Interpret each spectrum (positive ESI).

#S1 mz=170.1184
large, >10%: 55.0554 [C4H7+]	57.0711 [C4H9+]	67.0554 [C5H7+]	69.0710 [C5H9+]	79.0553 [C6H7+ loss of C3H9NO2]	81.0709 [C6H9+ loss of C3H7NO2]	83.0866 [C6H11+ loss of C3H5NO2]	86.0611 [C4H8NO+ loss of C5H8O]	93.0708 [C7H9+ loss of C2H7NO2]	97.0657 [C6H9O+ loss of C3H7NO]	97.1021 [C7H13+ loss of C2H3NO2]	100.1130 [C6H14N+ loss of C3H2O2]	107.0864 [C8H11+ loss of CH5NO2]	109.0655 [C7H9O+ loss of C2H7NO]	109.1019 [C8H13+ loss of CH3NO2]	111.0449 [C6H7O2+ loss of C3H9N]	111.0813 [C7H11O+ loss of C2H5NO]	112.0765 [C6H10NO+ loss of C3H6O]	124.1127 [C8H14N+ loss of CH2O2]	125.0968 [C8H13O+ loss of CH3NO]	135.0810	139.0758 [C8H11O2+ loss of CH5N]	142.1233 [C8H16NO+ loss of CO]	152.1077 [C9H14NO+ loss of H2O]	153.0915 [C9H13O2+ loss of NH3]	170.1182 [precursor]
small, <10%: 55.0190 [C3H3O+]	69.0346 [C4H5O+]	72.0455 [C3H6NO+ loss of C6H10O]	83.0502 [C5H7O+ loss of C4H9NO]	84.0819 [C5H10N+ loss of C4H6O2]	98.1054	100.0766 [C5H10NO+ loss of C4H6O]	108.0897	110.0608 [C6H8NO+ loss of C3H8O]	123.0813
Best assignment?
The ion is C9H16NO2+. RT = 4.4 min.
Structure candidates for C9H17NO3 [M+H-H2O]+, most likely first: 9-amino-9-oxononanoic acid, NC(=O)CCCCCCCC(=O)O (10%) | not listed (90%)

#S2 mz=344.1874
large, >10%: 72.0819 [C4H10N+]	86.0974 [C5H12N+]	148.1127 [C10H14N+]	185.1657	214.1445 [C11H20NO3+]	344.1872 [precursor]
small, <10%: 69.0711 [C5H9+]	81.0710 [C6H9+]	84.0454 [C4H6NO+]	84.0819 [C5H10N+]	93.0709 [C7H9+]	95.0502 [C6H7O+]	97.0659 [C6H9O+]	99.0448 [C5H7O2+]	105.0709 [C8H9+]	107.0864 [C8H11+]	109.0657 [C7H9O+]	111.0449 [C6H7O2+]	114.0922 [C6H12NO+]	119.0862 [C9H11+]	121.0654 [C8H9O+]	125.0606 [C7H9O2+]	135.0813	139.0762 [C8H11O2+]	149.1169	151.0763 [C9H11O2+]	157.1022 [C12H13+]	159.0811 [C11H11O+]	177.0920 [C11H13O2+]	193.0862 [C11H13O3+]	211.1130 [C15H15O+]	213.1596	243.1029 [C15H15O3+]	263.0930	285.1174	299.1307 [C18H19O4+ loss of C2H7N]
Identity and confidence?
The ion is C20H26NO4+. RT = 4.4 min

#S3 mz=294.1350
large, >10%: 84.0818 [C5H10N+]	119.0861 [C9H11+]	124.0766 [C7H10NO+]	131.0863 [C10H11+]	133.1017	138.0917 [C8H12NO+]	145.1016 [C11H13+]	147.0811 [C10H11O+]	149.0969 [C10H13O+]	159.0814 [C11H11O+]	159.1173 [C12H15+]	161.0966 [C11H13O+]	163.0757 [C10H11O2+]	173.0968 [C12H13O+]	175.0760 [C11H11O2+]	177.0917 [C11H13O2+]	189.0906	202.1240 [C13H16NO+ loss of C2H4O4]	203.1078 [C13H15O2+ loss of C2H5NO3]	206.1179 [C12H16NO2+ loss of C3H4O3]	220.1338 [C13H18NO2+ loss of C2H2O3]	231.1003	232.0976 [C13H14NO3+ loss of C2H6O2]	234.1133 [C13H16NO3+ loss of C2H4O2]	248.1291 [C14H18NO3+ loss of CH2O2]	261.1251	262.1079 [C14H16NO4+ loss of CH4O]	263.1076	275.1391	276.0888	276.1248 [C15H18NO4+ loss of H2O]	276.1612	276.1973	277.1182	277.1557	294.1347 [precursor]
Annotation?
The ion is C15H20NO5+. RT = 4.4 min

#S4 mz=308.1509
large, >10%: 84.0456 [C4H6NO+]	120.0816 [C8H10N+]	121.0657 [C8H9O+]	147.0929	163.0765 [C10H11O2+]	180.1027 [C10H14NO2+]	230.1185 [C14H16NO2+ loss of C2H6O3]	235.0596	246.1136 [C14H16NO3+ loss of C2H6O2]	264.2328	275.1400	276.1222	289.1567	290.1054	290.1411 [C16H20NO4+ loss of H2O]	291.1363	308.1519 [precursor]
small, <10%: 93.0712 [C7H9+]	119.0868 [C9H11+]	124.0765 [C7H10NO+]	130.0512 [C5H8NO3+]	136.0760 [C8H10NO+]	145.1015 [C11H13+]	159.0806 [C11H11O+]	173.0963 [C12H13O+]	186.0929 [C12H12NO+]	189.0929 [C12H13O2+]	192.1031 [C11H14NO2+]	203.1082 [C13H15O2+]	217.0882 [C13H13O3+ loss of C3H9NO2]	236.1140	245.1207	258.1147 [C15H16NO3+ loss of CH6O2]	262.1065	277.1216	292.1187 [C15H18NO5+ loss of CH4]
Best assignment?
C16H22NO5+; most likely C16H21NO5 as [M+H]+. No structure assigned. Likely class: Carboxylic acids and derivatives. RT = 4.4 min

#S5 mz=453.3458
large, >10%: 96.0817 [C6H10N+]	114.0922 [C6H12NO+]	209.1657 [C12H21N2O+]	226.1922 [C12H24N3O+]	228.1604 [C12H22NO3+]	322.2501 [C18H32N3O2+]	435.3349 [C24H43N4O3+ loss of H2O]	436.3378	453.3455 [precursor]
small, <10%: 69.0709 [C5H9+]	79.0555	97.0660	113.1082 [C6H13N2+]	115.0763	115.0958	132.1026	208.1818 [C12H22N3+]	209.1449	210.1500	210.1698	227.1763 [C12H23N2O2+]	229.1640	321.2660	323.2552	339.2769 [C18H35N4O2+]	340.2601 [C18H34N3O3+]
What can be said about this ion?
The ion is C24H45N4O4+. Likely class: Lactams. RT = 4.4 min

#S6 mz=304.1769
large, >10%: 114.0922 [C6H12NO+]	200.1291 [C10H18NO3+]	218.1394 [C10H20NO4+ loss of C4H6O2]	286.1655 [C14H24NO5+ loss of H2O]
small, <10%: 69.0346	69.0710 [C5H9+]	79.0554	87.0451 [C4H7O2+]	96.0818 [C6H10N+]	97.0659	105.0708	109.0661	115.0761	115.0954	119.0864	132.1023	143.0861	157.1022	161.0971	171.1179	173.0971	187.1126	199.1133	213.0905	229.1348	231.1033	245.0924	245.1331	259.1003	259.1050	259.1393	273.1240	286.1124	287.1020	287.1387	287.1718
Which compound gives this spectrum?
C14H26NO6+; most likely C14H25NO6 as [M+H]+. No structure assigned. Likely class: Fatty Acyls. RT = 4.4 min

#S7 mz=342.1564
large, >10%: 59.0504 [C3H7O+]	67.0554 [C5H7+]	70.0663 [C4H8N+]	80.0506 [C5H6N+]	83.0503 [C5H7O+]	84.0818 [C5H10N+]	87.0451 [C4H7O2+]	93.0708 [C7H9+]	95.0502 [C6H7O+]	97.0659 [C6H9O+]	98.0611 [C5H8NO+]	99.0452 [C5H7O2+]	101.0606 [C5H9O2+]	103.0400 [C4H7O3+]	107.0867 [C8H11+]	109.0658 [C7H9O+]	111.0448 [C6H7O2+]	117.0555 [C5H9O3+]	121.0657 [C8H9O+]	123.0814	125.0605 [C7H9O2+]	140.0712 [C7H10NO2+]	147.0811 [C10H11O+]	149.0970 [C10H13O+]	151.0762 [C9H11O2+]	163.0765 [C10H11O2+]	175.0762 [C11H11O2+]	177.0918 [C11H13O2+]	203.1080 [C13H15O2+]	279.1251 [C15H19O5+ loss of CH5NO2]	282.1341 [C14H20NO5+ loss of C2H4O2]	306.0987	306.1370 [C16H20NO5+ loss of 2 H2O]	307.1196 [C16H19O6+ loss of H2O + NH3]	324.1111	324.1490
What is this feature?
The ion is C16H24NO7+. RT = 4.5 min

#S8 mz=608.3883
large, >10%: 87.0451 [C4H7O2+]	89.0608 [C4H9O2+]	133.0866	177.1130 [C8H17O4+]
small, <10%: 69.0347	70.0663	71.0504	72.0820	73.0662 [C4H9O+]	84.0455	84.0818	86.0974	90.0641	95.0501	99.0453	107.0713	109.0659	111.0450	119.0864	120.0816	125.0607	126.0557	130.0869	131.0710	134.0899	136.0762	175.0974	178.1163	221.1393 [C10H21O5+]	239.1496	283.1758	327.2026	477.2491	591.3599	592.3586 [C25H54NO14+ loss of CH4]
Annotation?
[M+NH4]+ of C26H54O14. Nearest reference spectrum HO-PEG13-OH, O(CCOCCOCCO)CCOCCOCCOCCOCCOCCOCCOCCOCCOCCO; the fit is partial, so an isomer is as likely. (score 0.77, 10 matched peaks). RT = 4.5 min

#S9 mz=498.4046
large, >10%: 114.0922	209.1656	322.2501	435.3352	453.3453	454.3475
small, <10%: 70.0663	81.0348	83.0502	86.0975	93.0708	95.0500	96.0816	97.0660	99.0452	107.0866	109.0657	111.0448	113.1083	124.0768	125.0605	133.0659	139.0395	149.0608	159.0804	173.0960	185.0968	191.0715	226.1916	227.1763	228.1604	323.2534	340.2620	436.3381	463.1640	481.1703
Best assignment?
Unknown. RT = 4.5 min

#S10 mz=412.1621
large, >10%: 69.0347 [C4H5O+]	81.0710 [C6H9+]	83.0505 [C5H7O+]	85.0295 [C4H5O2+]	91.0223	93.0710 [C7H9+]	95.0501 [C6H7O+]	97.0658 [C6H9O+]	99.0449 [C5H7O2+]	109.0660 [C7H9O+]	111.0449 [C6H7O2+]	113.0243 [C5H5O3+]	121.0658 [C8H9O+]	147.0814 [C10H11O+]	152.9110	159.0818 [C11H11O+]	173.0966 [C12H13O+]	185.0276	201.0922 [C13H13O2+]	203.0383	213.0929 [C14H13O2+]	229.0862 [C14H13O3+]	243.1022 [C15H15O3+]	245.1165	257.1192 [C16H17O3+]	273.1125 [C16H17O4+]	303.1245 [C17H19O5+]	328.9587	331.1195 [C18H19O6+ loss of CH7NO3]	346.9680	348.1489	349.1291 [C18H21O7+ loss of CH5NO2]	377.1233	394.1513 [C19H24NO8+ loss of H2O]	395.1360 [C19H23O9+ loss of NH3]	412.1574
Best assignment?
The ion is C19H26NO9+. RT = 4.6 min

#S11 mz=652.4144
large, >10%: 87.0452 [C4H7O2+]	89.0608 [C4H9O2+]	133.0867	177.1131 [C8H17O4+]
small, <10%: 56.0506	69.0345	70.0662	72.0819	73.0295	73.0660 [C4H9O+]	81.0710	83.0503	84.0457	85.0296	86.0975	90.0641	95.0501	99.0448	107.0713	109.0660	111.0453	113.0606	116.0717	117.0920 [C6H13O2+]	125.0606	126.0556	127.0402	131.0709 [C6H11O3+]	134.0899	136.0771	175.0976 [C8H15O4+]	178.1172	221.1397 [C10H21O5+]	283.1773	634.2230	635.3869 [C28H59O15+ loss of NH3]
Which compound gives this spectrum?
Level 3: C28H58O15 | [M+NH4]+ | HO-PEG14-OH or isomer | OCCOCCOCCOCCOCCOCCOCCOCCOCCOCCOCCOCCOCCOCCO. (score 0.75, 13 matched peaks). RT = 4.6 min

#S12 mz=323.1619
large, >10%: 84.0455 [C4H6NO+]	120.0816 [C8H10N+]	180.1027 [C10H14NO2+]	306.1352 [C16H20NO5+ loss of NH3]	323.1614 [precursor]
small, <10%: 109.0658	116.0716	121.0657 [C8H9O+]	121.0848	124.0765	131.0497	144.0661 [C6H10NO3+]	145.1017	159.0806	161.0969	163.0760 [C10H11O2+]	173.0967	181.1063	186.0916 [C12H12NO+]	189.0915	199.0767	215.1077	217.0863	218.1177	231.1006	246.1136 [C14H16NO3+ loss of C2H7NO2]	250.1313	259.0957	277.1064	278.1058	278.1413	291.1358	292.1434	305.1149	305.1495	306.0994
What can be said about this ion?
The ion is C16H23N2O5+. Likely class: Carboxylic acids and derivatives. RT = 4.6 min

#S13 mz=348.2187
large, >10%: 304.1920 [C18H26NO3+ loss of C2H4O]	348.2185 [precursor]
small, <10%: 81.0710 [C6H9+]	93.0709 [C7H9+]	95.0502 [C6H7O+]	105.0711 [C8H9+]	109.0656 [C7H9O+]	119.0865 [C9H11+]	123.0813	145.1022 [C11H13+]	157.1022 [C12H13+]	159.0814 [C11H11O+]	159.1176 [C12H15+]	161.0971 [C11H13O+]	169.0869 [C9H13O3+]	171.1178 [C13H15+]	187.1125 [C13H15O+]	187.1365 [C13H17N+•]	200.1439 [C14H18N+]	201.0922 [C13H13O2+]	211.1132	215.1082 [C14H15O2+]	243.1002	257.1198	271.1065	275.1412	285.1143	288.1268	289.1174	303.1277	317.1133	317.1509	330.1358	330.1716	331.1267	331.1652
What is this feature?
The ion is C20H30NO4+. RT = 4.7 min

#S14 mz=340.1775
large, >10%: 80.0506 [C5H6N+]	88.0404 [C3H6NO2+]	95.0865 [C7H11+]	102.0558 [C4H8NO2+]	109.0656 [C7H9O+]	114.0922 [C6H12NO+]	119.0862 [C9H11+]	126.0555 [C6H8NO2+]	138.0918 [C8H12NO+]	145.1017 [C11H13+]	147.0811 [C10H11O+]	152.0710 [C8H10NO2+]	161.0969 [C11H13O+]	163.0760 [C10H11O2+]	173.0968 [C12H13O+]	175.1125 [C12H15O+]	189.0918 [C12H13O2+]	191.1071 [C12H15O2+]	202.1231 [C13H16NO+]	203.1068 [C13H15O2+]	206.0826 [C11H12NO3+]	217.0863	231.1016	248.0925	248.1288 [C14H18NO3+ loss of C3H8O3]	262.1074	266.1033 [C13H16NO5+ loss of C4H10O]	276.1257 [C15H18NO4+ loss of C2H8O2]	280.1202 [C14H18NO5+ loss of C3H8O]	280.1557 [C15H22NO4+ loss of C2H4O2]	294.1351 [C15H20NO5+ loss of C2H6O]	308.1147	322.1302	322.1662 [C17H24NO5+ loss of H2O]	323.1133	340.1771 [precursor]
Identity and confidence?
C17H26NO6+; most likely C17H25NO6 as [M+H]+. No structure assigned. RT = 4.7 min

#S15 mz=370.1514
large, >10%: 59.0505 [C3H7O+]	69.0347 [C4H5O+]	83.0504 [C5H7O+]	95.0504 [C6H7O+]	95.0868 [C7H11+]	97.0660 [C6H9O+]	109.0659 [C7H9O+]	125.0608 [C7H9O2+]	133.1021	145.1024 [C11H13+]	147.0816 [C10H11O+]	149.0974 [C10H13O+]	157.1024 [C12H13+]	159.0818 [C11H11O+]	173.0976 [C12H13O+]	185.0973 [C13H13O+]	187.1136 [C13H15O+]	189.0923 [C12H13O2+]	199.1127 [C14H15O+]	201.0928 [C13H13O2+]	203.1084 [C13H15O2+]	215.1085 [C14H15O2+]	231.1037 [C14H15O3+]	243.1034 [C15H15O3+]	247.0982 [C14H15O4+]	289.1103 [C16H17O5+ loss of CH7NO3]	292.1208 [C15H18NO5+ loss of C2H6O3]	306.1390	307.1205 [C16H19O6+ loss of CH5NO2]	324.1457 [C16H22NO6+ loss of CH2O2]	334.1321 [C17H20NO6+ loss of 2 H2O]	335.1149 [C17H19O7+ loss of H2O + NH3]	338.1261 [C16H20NO7+ loss of CH4O]	352.1403 [C17H22NO7+ loss of H2O]	353.1222	370.1523 [precursor]
What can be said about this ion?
The ion is C17H24NO8+. RT = 4.7 min

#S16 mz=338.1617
large, >10%: 79.0554 [C6H7+]	93.0709 [C7H9+]	105.0707 [C8H9+]	109.0655 [C7H9O+]	119.0865 [C9H11+]	121.0656 [C8H9O+]	121.1020	123.0812	135.0810	145.1013 [C11H13+]	147.0813 [C10H11O+]	159.0807 [C11H11O+]	159.1174 [C12H15+]	161.0969 [C11H13O+]	173.0969 [C12H13O+]	175.0763 [C11H11O2+]	177.0917 [C11H13O2+]	189.0916 [C12H13O2+]	201.0918 [C13H13O2+]	203.1075 [C13H15O2+]	205.0871 [C12H13O3+]	215.1073 [C14H15O2+]	219.1010	231.1019 [C14H15O3+]	232.0971 [C13H14NO3+]	233.1156	246.1136 [C14H16NO3+ loss of C3H8O3]	257.1194 [C16H17O3+ loss of CH7NO3]	274.1081 [C15H16NO4+ loss of C2H8O2]	275.1281 [C16H19O4+ loss of CH5NO2]	292.1211 [C15H18NO5+ loss of C2H6O]	292.1567 [C16H22NO4+ loss of CH2O2]	320.1148	320.1517 [C17H22NO5+ loss of H2O]	321.1402	338.1606 [precursor]
Identity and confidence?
The ion is C17H24NO6+. RT = 4.8 min

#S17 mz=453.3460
large, >10%: 100.1130 [C6H14N+]	114.0922 [C6H12NO+]	209.1659 [C12H21N2O+]	210.1500 [C12H20NO2+]	226.1923 [C12H24N3O+]	228.1603 [C12H22NO3+]	322.2498 [C18H32N3O2+]	435.3344 [C24H43N4O3+ loss of H2O]	453.3457 [precursor]
small, <10%: 69.0347 [C4H5O+]	69.0710 [C5H9+]	83.0502 [C5H7O+]	95.0503 [C6H7O+]	96.0816 [C6H10N+]	97.0656 [C6H9O+]	109.0658 [C7H9O+]	113.1083 [C6H13N2+]	125.0606 [C7H9O2+]	137.0606 [C8H9O2+]	147.0812 [C10H11O+]	151.0763 [C9H11O2+]	161.0970 [C11H13O+]	177.0918 [C11H13O2+]	201.0924 [C13H13O2+]	227.1762 [C12H23N2O2+]	239.1098	262.1090	279.1349	315.1250	340.2611 [C18H34N3O3+]	347.1183	371.1530	375.1464	435.1761	436.1637	436.3378
What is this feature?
The ion is C24H45N4O4+. Likely class: Lactams. RT = 4.8 min

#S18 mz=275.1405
large, >10%: 187.1126 [C13H15O+ loss of C2H4N2O2]	212.1084 [C14H14NO+ loss of CH5NO2]	215.1060	228.0900 [C13H12N2O2+•]	229.0979 [C13H13N2O2+ loss of C2H6O]	229.1239	242.1058 [C14H14N2O2+•]	257.1300 [C15H17N2O2+ loss of H2O]	275.1394 [precursor]
small, <10%: 69.0710 [C5H9+]	81.0711 [C6H9+]	86.0977 [C5H12N+]	93.0709 [C7H9+]	95.0500 [C6H7O+]	95.0865 [C7H11+]	105.0709 [C8H9+]	109.0658 [C7H9O+]	114.0921 [C6H12NO+]	119.0861 [C9H11+]	123.0812	131.0863 [C10H11+]	143.0864 [C11H11+]	145.1020 [C11H13+]	157.1018 [C12H13+]	159.0812 [C11H11O+]	159.1177 [C12H15+]	161.0971 [C11H13O+]	173.0965 [C12H13O+]	187.0758 [C12H11O2+ loss of C3H8N2O]	201.0911	201.1284 [C14H17O+ loss of CH2N2O2]	211.1112	230.1171	243.1117	258.0751	258.1346
What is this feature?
The ion is C15H19N2O3+. RT = 4.8 min

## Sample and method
Listed for the study as a whole: Synechococcus, environmental samples
Instrument: Q Exactive
Method: Pos mode, MS2
Study: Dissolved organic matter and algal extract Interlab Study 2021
Tags: Marine water, Phytoplankton
